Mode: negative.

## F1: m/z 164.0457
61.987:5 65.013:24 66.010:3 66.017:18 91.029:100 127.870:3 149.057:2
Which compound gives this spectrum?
Ion formula probably C7H6N3O2-. This ion alone may not settle the call. Confidence 0.84. Eluted at 57 s. CE 30.
Peaks: 65.013 = C3HN2- (C4H5NO2 lost); 91.029 = C5H3N2- (C2H3NO2 lost)

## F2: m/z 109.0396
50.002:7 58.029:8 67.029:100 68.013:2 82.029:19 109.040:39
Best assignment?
C5H5N2O-; most likely C5H6N2O as [M-H]-. No structure assigned. Confidence 0.99. Eluted at 61 s. CE 30.
Ranked candidates for C5H6N2O [M-H]-: N-[(Z)-2-cyanoethenyl]acetamide, CC(=O)NC=CC#N 0.31; N-(1-cyanoethenyl)acetamide, C=C(C#N)NC(C)=O 0.12; 1-Acetylimidazole, CC(=O)n1ccnc1 0.04; something else 0.53
Peaks: 50.002 = C3N- (C2H5NO lost); 67.029 = C3H3N2- (C2H2O lost); 82.029 = C4H4NO- (HCN lost); 109.040 = precursor

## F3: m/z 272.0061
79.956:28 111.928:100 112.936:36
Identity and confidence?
Ion formula probably C10H10NO4S2-. Confidence 0.59. Eluted at 63 s. CE 30.
Peaks: 112.936 = HO3S2-

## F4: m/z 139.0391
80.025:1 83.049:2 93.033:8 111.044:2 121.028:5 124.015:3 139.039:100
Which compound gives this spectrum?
Ion formula C7H7O3-; adduct and structure open. Likely class: Phenols. Confidence 1.00. Eluted at 77 s. CE 30.
Peaks: 83.049 = C5H7O- (C2O2 lost); 93.033 = C6H5O- (CH2O2 lost); 111.044 = C6H7O2- (CO lost); 121.028 = C7H5O2- (H2O lost); 139.039 = precursor

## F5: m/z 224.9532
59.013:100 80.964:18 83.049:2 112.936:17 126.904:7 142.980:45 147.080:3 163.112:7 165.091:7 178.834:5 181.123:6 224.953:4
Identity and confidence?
C5H5O6S2-; most likely C5H6O6S2 as [M-H]-. No structure assigned. Confidence 0.96. Eluted at 79 s. CE 30.
Ranked candidates for C5H6O6S2 [M-H]-: Cc1oc(=O)oc1CSS(=O)(=O)O (in silico) 0.14; something else 0.86
Peaks: 59.013 = C2H3O2-; 80.964 = HO3S-; 112.936 = HO3S2-; 142.980 = C5H3O3S- (H2O3S lost); 224.953 = precursor

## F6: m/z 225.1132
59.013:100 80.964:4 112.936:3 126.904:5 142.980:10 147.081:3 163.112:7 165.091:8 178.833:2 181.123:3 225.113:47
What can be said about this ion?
C12H17O4-; most likely C12H18O4 as [M-H]-. No structure assigned. Confidence 0.97. Eluted at 80 s. CE 30.
Ranked candidates for C12H18O4 [M-H]-: 12-hydroxyjasmonic acid, O=C(O)CC1CCC(=O)C1CC=CCCO 0.41; 4'-hydroxyjasmonic acid, CC(O)C=CCC1C(=O)CCC1CC(=O)O 0.06; something else 0.53
Peaks: 59.013 = C2H3O2-; 163.112 = C11H15O- (CH2O3 lost); 165.091 = C10H13O2- (C2H4O2 lost); 225.113 = precursor

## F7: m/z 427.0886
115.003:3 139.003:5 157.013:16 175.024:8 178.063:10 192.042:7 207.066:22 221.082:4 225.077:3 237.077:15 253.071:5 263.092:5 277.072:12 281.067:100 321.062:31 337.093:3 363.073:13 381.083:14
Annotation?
Ion formula C18H19O12-; adduct and structure open. This ion alone may not settle the call. Confidence 0.95. Eluted at 80 s. CE 30.
Peaks: 157.013 = C6H5O5-; 175.024 = C6H7O6-; 207.066 = C11H11O4-; 237.077 = C12H13O5-; 253.071 = C12H13O6-; 263.092 = C14H15O5-; 277.072 = C14H13O6-; 281.067 = C13H13O7-; 321.062 = C15H13O8-; 381.083 = C17H17O10- (CH2O2 lost)

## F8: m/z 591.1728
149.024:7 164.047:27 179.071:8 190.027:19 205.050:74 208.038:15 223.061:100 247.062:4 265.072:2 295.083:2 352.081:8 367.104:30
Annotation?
Ion formula C28H31O14-; adduct and structure open. Likely class: Cinnamic acids and derivatives. Confidence 0.99. Eluted at 87 s. CE 30.
Peaks: 149.024 = C8H5O3-; 179.071 = C10H11O3-; 205.050 = C11H9O4-; 223.061 = C11H11O5-

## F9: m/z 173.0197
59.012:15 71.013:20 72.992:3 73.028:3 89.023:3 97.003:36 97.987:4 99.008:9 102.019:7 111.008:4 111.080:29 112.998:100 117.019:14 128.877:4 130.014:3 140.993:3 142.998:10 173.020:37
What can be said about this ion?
Precursor ion composition C5H5N2O5-; no structure assigned. Eluted at 94 s. CE 30.
Peaks: 59.012 = C2H3O2-; 71.013 = C3H3O2-; 97.003 = C3HN2O2- (C2H4O3 lost); 97.987 = C3NO3- (C2H5NO2 lost); 102.019 = C3H4NO3- (C2HNO2 lost); 112.998 = C3HN2O3- (C2H4O2 lost); 117.019 = C4H5O4- (CN2O lost); 173.020 = precursor

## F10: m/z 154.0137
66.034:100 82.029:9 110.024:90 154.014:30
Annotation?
C6H4NO4-; most likely C6H5NO4 as [M-H]-. No structure assigned. Confidence 0.90. Eluted at 211 s. CE 30.
Ranked candidates for C6H5NO4 [M-H]-: Citrazinic acid, O=C(O)c1cc(O)[nH]c(=O)c1 0.14; O=C(O)C1=CC(O)C(=O)N=C1 (in silico) 0.03; something else 0.83
Peaks: 66.034 = C4H4N- (C2O4 lost); 82.029 = C4H4NO- (C2O3 lost); 110.024 = C5H4NO2- (CO2 lost); 154.014 = precursor

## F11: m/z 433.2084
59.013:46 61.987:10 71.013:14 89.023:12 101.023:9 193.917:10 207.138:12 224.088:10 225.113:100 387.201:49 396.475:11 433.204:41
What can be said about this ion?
Ion formula C20H33O10-; adduct and structure open. Confidence 0.98. Eluted at 220 s. CE 30.
Peaks: 59.013 = C2H3O2-; 71.013 = C3H3O2-; 89.023 = C3H5O3-; 101.023 = C4H5O3-; 207.138 = C13H19O2-; 225.113 = C12H17O4-; 387.201 = C19H31O8- (CH2O2 lost); 433.204 = precursor

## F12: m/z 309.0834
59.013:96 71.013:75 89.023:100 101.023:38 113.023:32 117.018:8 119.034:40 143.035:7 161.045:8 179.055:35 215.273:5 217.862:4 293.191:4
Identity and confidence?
C11H17O10-; most likely C11H18O10 as [M-H]-. No structure assigned. Confidence 0.72. Eluted at 268 s. CE 30.
Peaks: 59.013 = C2H3O2-; 71.013 = C3H3O2-; 89.023 = C3H5O3-; 101.023 = C4H5O3-; 113.023 = C5H5O3-; 117.018 = C4H5O4-; 119.034 = C4H7O4-; 143.035 = C6H7O4-; 161.045 = C6H9O5-; 179.055 = C6H11O6-

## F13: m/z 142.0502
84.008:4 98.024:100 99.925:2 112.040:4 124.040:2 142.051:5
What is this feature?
Ion formula probably C6H8NO3-. Confidence 0.89. Eluted at 269 s. CE 30.
Peaks: 98.024 = C4H4NO2- (C2H4O lost); 112.040 = C5H6NO2- (CH2O lost); 142.051 = precursor

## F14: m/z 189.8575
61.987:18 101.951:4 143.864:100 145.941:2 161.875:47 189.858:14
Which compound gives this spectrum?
No annotation. Eluted at 271 s. CE 30.

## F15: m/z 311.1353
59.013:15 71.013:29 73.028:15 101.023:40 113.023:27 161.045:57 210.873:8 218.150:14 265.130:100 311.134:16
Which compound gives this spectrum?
Ion formula C12H23O9-; adduct and structure open. Confidence 0.97. Eluted at 276 s. CE 30.
Peaks: 59.013 = C2H3O2-; 71.013 = C3H3O2-; 73.028 = C3H5O2-; 101.023 = C4H5O3-; 113.023 = C5H5O3-; 161.045 = C6H9O5-; 265.130 = C11H21O7- (CH2O2 lost); 311.134 = precursor

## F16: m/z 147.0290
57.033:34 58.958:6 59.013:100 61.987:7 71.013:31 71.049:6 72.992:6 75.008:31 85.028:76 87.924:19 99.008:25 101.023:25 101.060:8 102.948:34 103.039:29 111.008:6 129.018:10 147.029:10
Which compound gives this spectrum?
C5H8O5, [M-H]-: Ribono-1,4-lactone or an isomer (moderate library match). O=C1OC(CO)C(O)C1O. Eluted at 280 s. CE 30.
Peaks: 57.033 = C3H5O- (C2H2O4 lost); 59.013 = C2H3O2- (C3H4O3 lost); 71.013 = C3H3O2- (C2H4O3 lost); 75.008 = C2H3O3- (C3H4O2 lost); 85.028 = C4H5O2- (CH2O3 lost); 99.008 = C4H3O3- (CH4O2 lost); 111.008 = C5H3O3- (2 H2O lost); 129.018 = C5H5O4- (H2O lost); 147.029 = precursor

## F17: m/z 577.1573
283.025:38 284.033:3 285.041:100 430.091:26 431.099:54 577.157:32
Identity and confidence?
Kaempferitrin, C27H30O14, [M-H]-, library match (level 2). SMILES CC1OC(Oc2cc(O)c3c(=O)c(OC4OC(C)C(O)C(O)C4O)c(-c4ccc(O)cc4)oc3c2)C(O)C(O)C1O No standard was run, so an isomer is possible. Class: Phenylpropanoids and polyketides > Flavonoids. Eluted at 297 s. CE 30.
Peaks: 285.041 = C15H9O6-; 431.099 = C21H19O10-; 577.157 = precursor

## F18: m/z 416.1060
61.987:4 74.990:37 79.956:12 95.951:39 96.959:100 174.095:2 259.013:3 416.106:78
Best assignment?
C14H26NO9S2-; most likely C14H27NO9S2 as [M-H]-. No structure assigned. Likely class: Organooxygen compounds. Confidence 0.97. Eluted at 306 s. CE 30.
Ranked candidates for C14H27NO9S2 [M-H]-: CC(C)CCCCC(=NOS(=O)(=O)O)SC1OC(CO)C(O)C(O)C1O 0.30; CCC(C)CCCC(=NOS(=O)(=O)O)SC1OC(CO)C(O)C(O)C1O (in silico) 0.04; CCCCCCCC(=NOS(=O)(=O)O)SC1OC(CO)C(O)C(O)C1O (in silico) 0.04; something else 0.62
Peaks: 74.990 = C2H3OS-; 96.959 = HO4S-; 416.106 = precursor

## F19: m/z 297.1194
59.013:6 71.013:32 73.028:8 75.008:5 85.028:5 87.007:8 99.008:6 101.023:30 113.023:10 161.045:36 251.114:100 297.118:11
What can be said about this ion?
Ion formula C11H21O9-; adduct and structure open. Confidence 1.00. Eluted at 307 s. CE 30.
Peaks: 59.013 = C2H3O2-; 71.013 = C3H3O2-; 73.028 = C3H5O2-; 75.008 = C2H3O3-; 85.028 = C4H5O2-; 87.007 = C3H3O3-; 99.008 = C4H3O3-; 101.023 = C4H5O3-; 113.023 = C5H5O3-; 161.045 = C6H9O5-; 251.114 = C10H19O7- (CH2O2 lost); 297.118 = precursor

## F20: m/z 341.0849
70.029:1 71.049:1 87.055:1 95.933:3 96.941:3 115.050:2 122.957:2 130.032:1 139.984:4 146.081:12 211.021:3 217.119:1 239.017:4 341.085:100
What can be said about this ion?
C11H21N2O6S2-; most likely C11H22N2O6S2 as [M-H]-. No structure assigned. Confidence 0.98. Eluted at 311 s. CE 30.
Ranked candidates for C11H22N2O6S2 [M-H]-: CC(C)(CO)C(O)C(=O)NCCC(=O)NCCS(=O)(=O)S (in silico) 0.12; something else 0.88
Peaks: 70.029 = C3H4NO-; 71.049 = C4H7O-; 87.055 = C3H7N2O-; 96.941 = HO2S2-; 115.050 = C4H7N2O2-; 122.957 = C2H3O2S2-; 130.032 = C5H8NOS-; 139.984 = C2H6NO2S2-; 146.081 = C6H12NO3-; 211.021 = C5H11N2O3S2-; 217.119 = C9H17N2O4-; 239.017 = C6H11N2O4S2-; 341.085 = precursor

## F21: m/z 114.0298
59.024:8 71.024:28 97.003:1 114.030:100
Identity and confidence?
C3H4N3O2-; most likely C3H5N3O2 as [M-H]-. No structure assigned. Confidence 0.91. Eluted at 331 s. CE 30.
Ranked candidates for C3H5N3O2 [M-H]-: 1-Aminohydantoin, NN1CC(=O)NC1=O 0.32; something else 0.68
Peaks: 71.024 = C2H3N2O- (HNCO lost); 114.030 = precursor

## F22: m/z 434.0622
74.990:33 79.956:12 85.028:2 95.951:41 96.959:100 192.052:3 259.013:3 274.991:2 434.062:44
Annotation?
Ion formula C13H24NO9S3-; adduct and structure open. Confidence 0.99. Eluted at 331 s. CE 30.
Peaks: 74.990 = C2H3OS-; 96.959 = HO4S-; 434.062 = precursor

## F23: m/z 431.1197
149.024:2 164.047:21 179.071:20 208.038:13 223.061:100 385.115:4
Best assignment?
Ion formula C18H23O12-; adduct and structure open. Likely class: Organooxygen compounds. Confidence 1.00. Eluted at 348 s. CE 30.
Peaks: 179.071 = C10H11O3-; 223.061 = C11H11O5-

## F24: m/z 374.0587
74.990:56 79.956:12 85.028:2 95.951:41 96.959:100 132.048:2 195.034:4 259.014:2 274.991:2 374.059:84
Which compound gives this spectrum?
C11H20NO9S2-; most likely C11H21NO9S2 as [M-H]-. No structure assigned. Likely class: Organooxygen compounds. Confidence 1.00. Eluted at 353 s. CE 30.
Ranked candidates for C11H21NO9S2 [M-H]-: CCC(C)C(=NOS(=O)(=O)O)SC1OC(CO)C(O)C(O)C1O 0.13; Butyl glucosinolate, CCCCC(=NOS(=O)(=O)O)SC1OC(CO)C(O)C(O)C1O 0.11; 2-Methylpropyl glucosinolate, CC(C)CC(=NOS(=O)(=O)O)SC1OC(CO)C(O)C(O)C1O 0.03; something else 0.73
Peaks: 74.990 = C2H3OS-; 96.959 = HO4S-; 374.059 = precursor

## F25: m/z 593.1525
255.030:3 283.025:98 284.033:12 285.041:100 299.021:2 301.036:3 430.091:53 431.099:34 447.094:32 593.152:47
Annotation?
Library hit: Kaempferol-3-O-glucoside-7-O-rhamnoside; C27H30O15; [M-H]-; OC1C(CO)OC(Oc2c(-c3ccc(O)cc3)oc3cc(OC4OC(C)C(O)C(O)C4O)cc(O)c3c2=O)C(O)C1O. Stereochemistry is not determined. Eluted at 354 s. CE 30.
Peaks: 285.041 = C15H9O6-; 447.094 = C21H19O11-; 593.152 = precursor

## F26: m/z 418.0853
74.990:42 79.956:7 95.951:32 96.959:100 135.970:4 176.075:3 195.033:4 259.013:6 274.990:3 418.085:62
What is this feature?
C13H24NO10S2-; most likely C13H25NO10S2 as [M-H]-. No structure assigned. Confidence 0.94. Eluted at 367 s. CE 30.
Peaks: 74.990 = C2H3OS-; 96.959 = HO4S-; 135.970 = C2H2NO4S-; 259.013 = C6H11O9S-; 418.085 = precursor

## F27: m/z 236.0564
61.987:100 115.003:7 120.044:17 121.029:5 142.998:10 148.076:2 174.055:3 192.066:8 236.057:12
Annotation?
Ion formula C11H10NO5-; adduct and structure open. Confidence 0.99. Eluted at 368 s. CE 30.
Peaks: 115.003 = C4H3O4-; 120.044 = C7H6NO-; 121.029 = C7H5O2-; 142.998 = C5H3O5- (C6H7N lost); 192.066 = C10H10NO3- (CO2 lost); 236.057 = precursor

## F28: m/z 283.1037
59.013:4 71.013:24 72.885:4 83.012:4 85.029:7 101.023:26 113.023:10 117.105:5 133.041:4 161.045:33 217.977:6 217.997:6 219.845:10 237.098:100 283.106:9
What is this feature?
Ion formula C10H19O9-; adduct and structure open. Likely class: Organooxygen compounds. Confidence 1.00. Eluted at 376 s. CE 30.
Peaks: 59.013 = C2H3O2-; 71.013 = C3H3O2-; 83.012 = C4H3O2-; 85.029 = C4H5O2-; 101.023 = C4H5O3-; 113.023 = C5H5O3-; 161.045 = C6H9O5-; 237.098 = C9H17O7- (CH2O2 lost)

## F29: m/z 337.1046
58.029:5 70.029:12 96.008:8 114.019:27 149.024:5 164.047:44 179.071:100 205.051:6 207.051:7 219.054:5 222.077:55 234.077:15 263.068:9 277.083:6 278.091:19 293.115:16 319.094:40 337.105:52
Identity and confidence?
C15H17N2O7-; most likely C15H18N2O7 as [M-H]-. No structure assigned. Likely class: Carboxylic acids and derivatives. Confidence 0.99. Eluted at 397 s. CE 30.
Ranked candidates for C15H18N2O7 [M-H]-: COc1cc(C=CC(=O)NC(CC(N)=O)C(=O)O)cc(OC)c1O (in silico) 0.22; something else 0.78
Peaks: 58.029 = C2H4NO-; 70.029 = C3H4NO-; 96.008 = C4H2NO2-; 114.019 = C4H4NO3-; 149.024 = C8H5O3-; 179.071 = C10H11O3-; 205.051 = C11H9O4-; 207.051 = C7H11O7-; 222.077 = C11H12NO4-; 234.077 = C12H12NO4-; 263.068 = C12H11N2O5- (C3H6O2 lost); 277.083 = C13H13N2O5- (C2H4O2 lost); 293.115 = C14H17N2O5- (CO2 lost); 319.094 = C15H15N2O6- (H2O lost); 337.105 = precursor

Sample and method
Source: Arabidopsis thaliana
Acquired on: Thermo Q Exactive HF hybrid Orbitrap
Preparation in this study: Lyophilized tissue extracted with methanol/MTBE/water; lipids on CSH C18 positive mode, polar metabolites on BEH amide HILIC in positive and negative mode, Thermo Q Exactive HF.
Method: HILIC amide, negative mode
Material: plant tissue
Title: Arabidopsis Nit1 knockout metabolomics
Accession: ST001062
